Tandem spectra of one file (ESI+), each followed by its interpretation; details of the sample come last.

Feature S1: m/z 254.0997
101.059 = 4
172.097 = 100 C8H14NO3+
173.098 = 13
186.112 = 4
194.077 = 6 C8H13NNaO3+
254.098 = 29 precursor
Result: Likely formula C10H17NO5 ([M+Na]+, ion C10H17NNaO5+). Class: Carboxylic acids and derivatives. Estimated probability 0.91. RT 703 s.
Ranked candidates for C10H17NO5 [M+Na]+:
  2-[acetyl(2-acetyloxyethyl)amino]ethyl acetate, CC(=O)OCCN(CCOC(C)=O)C(C)=O: 0.42
  (2-acetamido-3-acetyloxybutyl) acetate, CC(=O)NC(COC(C)=O)C(C)OC(C)=O: 0.04
  CC(=O)OCC(COC(C)=O)N(C)C(C)=O (in silico): 0.03
  not listed: 0.51

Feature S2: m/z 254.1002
101.062 = 3
172.097 = 100 C8H14NO3+
173.099 = 13
174.100 = 2
186.113 = 5 C9H16NO3+
194.078 = 6 C8H13NNaO3+
254.100 = 24 precursor
Result: Likely formula C10H17NO5 ([M+Na]+, ion C10H17NNaO5+). Class: Carboxylic acids and derivatives. Estimated probability 0.91. RT 705 s.
Ranked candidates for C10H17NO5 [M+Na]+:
  2-[acetyl(2-acetyloxyethyl)amino]ethyl acetate, CC(=O)OCCN(CCOC(C)=O)C(C)=O: 0.42
  (2-acetamido-3-acetyloxybutyl) acetate, CC(=O)NC(COC(C)=O)C(C)OC(C)=O: 0.04
  CC(=O)OCC(COC(C)=O)N(C)C(C)=O (in silico): 0.03
  not listed: 0.51

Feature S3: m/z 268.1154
101.059 = 16 C5H9O2+
172.095 = 38 C6H15NNaO3+
173.101 = 12
186.112 = 100 C9H16NO3+
187.115 = 9
194.080 = 4 C10H12NO3+
210.097 = 5
268.113 = 22 precursor
Result: Likely formula C11H19NO5 ([M+Na]+, ion C11H19NNaO5+). Class: Carboxylic acids and derivatives. Estimated probability 0.96. RT 710 s.
Ranked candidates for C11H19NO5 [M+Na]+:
  CCC(=O)OCCN(CCOC(C)=O)C(C)=O (in silico): 0.11
  2-[formyl(2-propanoyloxyethyl)amino]ethyl propanoate, CCC(=O)OCCN(C=O)CCOC(=O)CC: 0.09
  not listed: 0.80

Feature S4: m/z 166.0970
106.063 = 8
107.059 = 15
124.087 = 100 C6H10N3+
126.076 = 6
136.100 = 7
148.086 = 9 C8H10N3+
166.095 = 42
Result: Likely formula C8H11N3O ([M+H]+, ion C8H12N3O+). Estimated probability 0.97. RT 714 s.

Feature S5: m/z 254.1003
112.077 = 2
172.097 = 100 C8H14NO3+
173.100 = 11
186.113 = 2
194.078 = 4 C8H13NNaO3+
195.084 = 2
212.235 = 2
254.100 = 30 precursor
Result: Likely formula C10H17NO5 ([M+Na]+, ion C10H17NNaO5+). Class: Carboxylic acids and derivatives. Estimated probability 0.91. RT 737 s.
Ranked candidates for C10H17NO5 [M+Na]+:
  2-[acetyl(2-acetyloxyethyl)amino]ethyl acetate, CC(=O)OCCN(CCOC(C)=O)C(C)=O: 0.42
  (2-acetamido-3-acetyloxybutyl) acetate, CC(=O)NC(COC(C)=O)C(C)OC(C)=O: 0.04
  CC(=O)OCC(COC(C)=O)N(C)C(C)=O (in silico): 0.03
  not listed: 0.51

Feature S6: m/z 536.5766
254.286 = 9 C17H36N+
284.295 = 17 C18H38NO+
482.530 = 5 C32H68NO+
534.500 = 5
536.576 = 100 precursor
Result: Ion formula C36H74NO+; adduct and structure open. Estimated probability 0.97. RT 737 s.
Ranked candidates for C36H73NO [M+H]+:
  N-octadecyloctadecanamide, CCCCCCCCCCCCCCCCCCNC(=O)CCCCCCCCCCCCCCCCC: 0.32
  16-methyl-N-(16-methylheptadecyl)heptadecanamide, CC(C)CCCCCCCCCCCCCCCNC(=O)CCCCCCCCCCCCCCC(C)C: 0.09
  not listed: 0.59

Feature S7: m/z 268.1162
101.060 = 21 C5H9O2+
102.062 = 5
126.092 = 5
172.097 = 63 C8H14NO3+
172.127 = 5
173.099 = 10
186.113 = 100 C9H16NO3+
187.117 = 8
194.079 = 8 C8H13NNaO3+
200.125 = 5
268.116 = 56 precursor
Result: Likely formula C11H19NO5 ([M+Na]+, ion C11H19NNaO5+). Class: Carboxylic acids and derivatives. Estimated probability 0.96. RT 743 s.
Ranked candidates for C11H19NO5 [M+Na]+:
  CCC(=O)OCCN(CCOC(C)=O)C(C)=O (in silico): 0.11
  2-[formyl(2-propanoyloxyethyl)amino]ethyl propanoate, CCC(=O)OCCN(C=O)CCOC(=O)CC: 0.09
  not listed: 0.80

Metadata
Organism: Cyanobacteria
MS platform: maXis
Data set: Cyanobacteria Plate 32 33 34
